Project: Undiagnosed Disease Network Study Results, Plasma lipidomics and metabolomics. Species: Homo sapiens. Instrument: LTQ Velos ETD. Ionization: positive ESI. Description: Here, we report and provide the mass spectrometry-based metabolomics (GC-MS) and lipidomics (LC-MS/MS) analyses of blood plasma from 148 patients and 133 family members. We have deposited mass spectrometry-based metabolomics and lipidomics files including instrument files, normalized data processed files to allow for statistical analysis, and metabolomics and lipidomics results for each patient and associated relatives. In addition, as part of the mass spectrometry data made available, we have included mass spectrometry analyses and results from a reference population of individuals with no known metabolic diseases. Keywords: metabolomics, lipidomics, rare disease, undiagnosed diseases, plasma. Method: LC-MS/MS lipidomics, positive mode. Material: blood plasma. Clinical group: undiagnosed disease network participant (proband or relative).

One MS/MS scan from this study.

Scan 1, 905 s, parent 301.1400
240.148		100 C15H21NaO+•
283.140		25
254.867		16
159.155		11
245.122		10
109.149		10
195.091		7
187.130		7
97.124		5
149.055		4
201.176		4
225.247		4
189.100		4
198.047		4
240.979		4
258.992		4
203.088		3
163.036		3
268.872		3
181.042		3
177.943		2
135.176		2
161.895		2
Interpretation: Ion formula C16H22NaO4+; adduct and structure open. Another ion of the same compound would help confirm this. Confidence 0.93.
